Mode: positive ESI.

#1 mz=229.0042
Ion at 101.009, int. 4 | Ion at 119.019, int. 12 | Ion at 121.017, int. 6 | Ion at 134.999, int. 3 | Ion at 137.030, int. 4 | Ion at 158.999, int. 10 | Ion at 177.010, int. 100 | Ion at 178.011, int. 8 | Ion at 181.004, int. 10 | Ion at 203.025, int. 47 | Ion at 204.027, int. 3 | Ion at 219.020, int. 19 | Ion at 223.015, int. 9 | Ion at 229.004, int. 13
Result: Not annotated. Energy setting: 27.5.

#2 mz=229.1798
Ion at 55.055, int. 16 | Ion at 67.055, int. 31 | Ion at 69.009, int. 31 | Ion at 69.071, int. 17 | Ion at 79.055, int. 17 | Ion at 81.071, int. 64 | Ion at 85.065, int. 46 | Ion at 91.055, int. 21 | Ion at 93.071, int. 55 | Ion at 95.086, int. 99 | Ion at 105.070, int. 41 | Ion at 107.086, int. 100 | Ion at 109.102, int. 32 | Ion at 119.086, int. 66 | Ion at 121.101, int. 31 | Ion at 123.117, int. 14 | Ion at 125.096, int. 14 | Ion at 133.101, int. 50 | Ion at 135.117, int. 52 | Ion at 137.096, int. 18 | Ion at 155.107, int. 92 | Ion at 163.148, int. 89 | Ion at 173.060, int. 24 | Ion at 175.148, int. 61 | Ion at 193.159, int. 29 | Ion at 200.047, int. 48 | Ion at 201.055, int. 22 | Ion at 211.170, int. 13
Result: Peaks explained: 163.148 C12H19+, 155.107 C9H15O2+, 107.086 C8H11+, 95.086 C7H11+. Likely formula C13H24O3 ([M+H]+, ion C13H25O3+). Estimated probability 0.89. Energy setting: 27.5.

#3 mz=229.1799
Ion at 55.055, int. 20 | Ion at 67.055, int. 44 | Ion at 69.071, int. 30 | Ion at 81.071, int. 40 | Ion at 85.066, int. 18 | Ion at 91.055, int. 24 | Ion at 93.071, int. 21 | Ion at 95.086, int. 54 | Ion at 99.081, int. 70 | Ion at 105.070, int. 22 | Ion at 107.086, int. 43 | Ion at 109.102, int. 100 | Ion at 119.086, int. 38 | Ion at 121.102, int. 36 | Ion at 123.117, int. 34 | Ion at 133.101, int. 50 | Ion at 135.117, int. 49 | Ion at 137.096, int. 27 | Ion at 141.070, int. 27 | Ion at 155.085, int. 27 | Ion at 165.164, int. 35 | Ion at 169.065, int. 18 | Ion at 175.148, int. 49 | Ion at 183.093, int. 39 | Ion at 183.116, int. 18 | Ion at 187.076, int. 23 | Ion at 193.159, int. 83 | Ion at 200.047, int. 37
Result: Fragment formulas: 193.159 C13H21O+, 109.102 C8H13+, 99.081 C6H11O+, 95.086 C7H11+. Likely formula C13H24O3 ([M+H]+, ion C13H25O3+). Estimated probability 0.91. Energy setting: 27.5.

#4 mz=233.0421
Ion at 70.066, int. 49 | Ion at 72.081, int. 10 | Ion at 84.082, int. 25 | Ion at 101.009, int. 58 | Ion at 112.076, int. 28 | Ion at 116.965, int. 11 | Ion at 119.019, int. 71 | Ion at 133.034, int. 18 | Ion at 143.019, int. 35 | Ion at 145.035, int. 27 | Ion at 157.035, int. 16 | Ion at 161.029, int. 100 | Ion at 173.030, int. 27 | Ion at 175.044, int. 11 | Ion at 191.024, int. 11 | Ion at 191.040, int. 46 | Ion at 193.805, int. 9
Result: No annotation. Energy setting: 27.5.

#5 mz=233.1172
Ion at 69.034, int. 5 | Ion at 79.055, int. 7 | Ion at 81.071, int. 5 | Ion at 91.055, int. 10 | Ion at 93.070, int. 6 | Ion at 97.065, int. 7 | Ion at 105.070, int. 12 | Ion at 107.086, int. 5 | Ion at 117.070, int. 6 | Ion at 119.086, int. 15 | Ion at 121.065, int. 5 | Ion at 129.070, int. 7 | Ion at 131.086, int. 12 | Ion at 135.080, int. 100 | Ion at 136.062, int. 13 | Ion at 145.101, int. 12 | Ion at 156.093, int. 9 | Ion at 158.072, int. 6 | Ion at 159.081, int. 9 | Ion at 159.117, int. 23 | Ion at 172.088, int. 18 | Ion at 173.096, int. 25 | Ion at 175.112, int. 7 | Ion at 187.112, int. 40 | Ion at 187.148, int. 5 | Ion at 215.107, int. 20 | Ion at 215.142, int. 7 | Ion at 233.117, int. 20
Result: Ion formula C14H17O3+; adduct and structure open. Estimated probability 1.00. Energy setting: 27.5.

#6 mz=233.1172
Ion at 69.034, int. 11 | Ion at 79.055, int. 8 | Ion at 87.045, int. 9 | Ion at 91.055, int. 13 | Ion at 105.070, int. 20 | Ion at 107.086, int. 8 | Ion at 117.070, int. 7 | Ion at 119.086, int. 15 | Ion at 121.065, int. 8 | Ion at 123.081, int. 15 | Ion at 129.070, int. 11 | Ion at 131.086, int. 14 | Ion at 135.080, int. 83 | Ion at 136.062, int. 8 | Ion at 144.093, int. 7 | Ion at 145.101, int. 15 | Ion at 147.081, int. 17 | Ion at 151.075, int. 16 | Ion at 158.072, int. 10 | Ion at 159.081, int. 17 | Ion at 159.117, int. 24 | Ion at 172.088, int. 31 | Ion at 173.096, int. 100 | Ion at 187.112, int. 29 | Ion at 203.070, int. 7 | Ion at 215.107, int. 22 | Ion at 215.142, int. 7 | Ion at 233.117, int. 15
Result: Ion formula C14H17O3+; adduct and structure open. Estimated probability 1.00. Energy setting: 27.5.

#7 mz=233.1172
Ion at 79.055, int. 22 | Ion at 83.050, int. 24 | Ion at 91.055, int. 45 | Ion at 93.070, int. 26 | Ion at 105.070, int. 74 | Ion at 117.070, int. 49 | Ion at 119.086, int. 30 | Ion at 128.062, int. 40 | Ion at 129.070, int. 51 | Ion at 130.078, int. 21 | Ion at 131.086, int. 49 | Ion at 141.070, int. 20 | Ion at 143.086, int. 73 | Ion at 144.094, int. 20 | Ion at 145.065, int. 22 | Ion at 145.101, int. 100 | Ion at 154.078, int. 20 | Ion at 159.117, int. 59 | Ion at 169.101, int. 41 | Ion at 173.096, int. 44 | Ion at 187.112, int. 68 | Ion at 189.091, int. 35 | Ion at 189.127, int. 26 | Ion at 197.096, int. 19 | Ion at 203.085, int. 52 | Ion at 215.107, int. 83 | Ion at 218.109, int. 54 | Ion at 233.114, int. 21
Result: Fragments: 215.107 C14H15O2+, 187.112 C13H15O+, 159.117 C12H15+, 145.101 C11H13+, 143.086 C11H11+, 105.070 C8H9+. Ion formula C14H17O3+; adduct and structure open. Estimated probability 1.00. Energy setting: 27.5.

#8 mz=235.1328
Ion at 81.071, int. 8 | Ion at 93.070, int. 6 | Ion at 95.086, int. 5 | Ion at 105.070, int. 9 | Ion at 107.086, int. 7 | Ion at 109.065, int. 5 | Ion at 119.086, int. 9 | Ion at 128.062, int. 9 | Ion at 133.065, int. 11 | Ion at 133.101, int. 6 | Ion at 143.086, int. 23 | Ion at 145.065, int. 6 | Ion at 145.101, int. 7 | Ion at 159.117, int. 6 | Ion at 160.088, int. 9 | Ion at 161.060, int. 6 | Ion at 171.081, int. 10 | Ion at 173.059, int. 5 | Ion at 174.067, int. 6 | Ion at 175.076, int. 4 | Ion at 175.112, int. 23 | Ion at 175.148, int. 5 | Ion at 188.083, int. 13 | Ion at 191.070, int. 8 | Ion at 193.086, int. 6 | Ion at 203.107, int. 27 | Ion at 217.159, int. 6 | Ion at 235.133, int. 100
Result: Ion formula C14H19O3+; adduct and structure open. Estimated probability 0.99. Energy setting: 27.5.

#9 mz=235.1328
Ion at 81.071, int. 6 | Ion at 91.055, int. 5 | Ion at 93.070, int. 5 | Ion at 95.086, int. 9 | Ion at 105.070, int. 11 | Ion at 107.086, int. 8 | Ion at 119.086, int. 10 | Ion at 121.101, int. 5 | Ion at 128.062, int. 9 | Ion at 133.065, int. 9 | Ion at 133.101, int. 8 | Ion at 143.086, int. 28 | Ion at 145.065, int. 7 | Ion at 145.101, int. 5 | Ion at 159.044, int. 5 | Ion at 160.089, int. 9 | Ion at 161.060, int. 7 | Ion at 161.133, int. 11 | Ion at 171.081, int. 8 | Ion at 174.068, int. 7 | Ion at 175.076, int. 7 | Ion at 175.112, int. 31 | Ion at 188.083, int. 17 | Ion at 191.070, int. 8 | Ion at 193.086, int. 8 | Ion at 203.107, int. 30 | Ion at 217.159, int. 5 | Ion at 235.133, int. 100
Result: Ion formula C14H19O3+; adduct and structure open. Estimated probability 0.99. Energy setting: 27.5.

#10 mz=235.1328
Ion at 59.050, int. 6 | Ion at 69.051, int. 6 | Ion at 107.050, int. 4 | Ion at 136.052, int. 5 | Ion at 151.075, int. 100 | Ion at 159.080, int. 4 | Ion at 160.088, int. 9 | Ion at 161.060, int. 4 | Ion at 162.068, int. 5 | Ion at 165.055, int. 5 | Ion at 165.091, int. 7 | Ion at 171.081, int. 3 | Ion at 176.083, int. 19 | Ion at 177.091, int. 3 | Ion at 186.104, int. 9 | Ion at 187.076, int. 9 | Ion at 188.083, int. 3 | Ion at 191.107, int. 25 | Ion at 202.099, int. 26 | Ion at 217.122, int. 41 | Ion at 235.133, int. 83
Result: Fragment formulas: 217.122 C14H17O2+, 151.075 C9H11O2+. Ion formula C14H19O3+; adduct and structure open. Estimated probability 1.00. Energy setting: 27.5.

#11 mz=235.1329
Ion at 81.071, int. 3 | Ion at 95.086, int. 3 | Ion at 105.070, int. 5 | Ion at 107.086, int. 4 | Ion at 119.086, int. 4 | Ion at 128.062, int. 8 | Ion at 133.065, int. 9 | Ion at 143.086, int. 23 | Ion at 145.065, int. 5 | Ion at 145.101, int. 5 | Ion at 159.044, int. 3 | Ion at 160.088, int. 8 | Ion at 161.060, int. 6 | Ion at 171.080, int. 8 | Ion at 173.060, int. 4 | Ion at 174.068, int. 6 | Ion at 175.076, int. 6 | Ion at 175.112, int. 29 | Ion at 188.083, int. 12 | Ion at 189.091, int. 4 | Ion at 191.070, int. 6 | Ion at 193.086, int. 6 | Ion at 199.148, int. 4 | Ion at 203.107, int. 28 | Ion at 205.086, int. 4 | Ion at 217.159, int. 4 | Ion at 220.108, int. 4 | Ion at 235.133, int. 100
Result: Ion formula C14H19O3+; adduct and structure open. Estimated probability 0.99. Energy setting: 27.5.

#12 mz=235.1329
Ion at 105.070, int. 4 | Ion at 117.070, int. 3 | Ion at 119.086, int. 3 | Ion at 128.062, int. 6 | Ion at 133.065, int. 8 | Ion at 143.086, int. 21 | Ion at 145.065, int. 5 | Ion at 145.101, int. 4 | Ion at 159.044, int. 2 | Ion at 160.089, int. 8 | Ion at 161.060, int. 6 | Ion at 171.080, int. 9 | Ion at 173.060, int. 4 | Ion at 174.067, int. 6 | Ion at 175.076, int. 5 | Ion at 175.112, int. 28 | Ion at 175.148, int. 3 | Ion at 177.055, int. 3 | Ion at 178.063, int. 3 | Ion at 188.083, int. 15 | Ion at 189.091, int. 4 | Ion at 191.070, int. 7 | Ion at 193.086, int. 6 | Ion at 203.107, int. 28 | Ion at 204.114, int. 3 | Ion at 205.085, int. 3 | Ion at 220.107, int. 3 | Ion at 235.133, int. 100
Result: Main product ions: 203.107 C13H15O2+, 191.070 C11H11O3+, 175.112 C12H15O+, 171.080 C12H11O+, 143.086 C11H11+, 133.065 C9H9O+. Ion formula C14H19O3+; adduct and structure open. Estimated probability 0.99. Energy setting: 27.5.

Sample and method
Source given for the study: Schisandra chinensis
Instrument: Q Exactive
Study: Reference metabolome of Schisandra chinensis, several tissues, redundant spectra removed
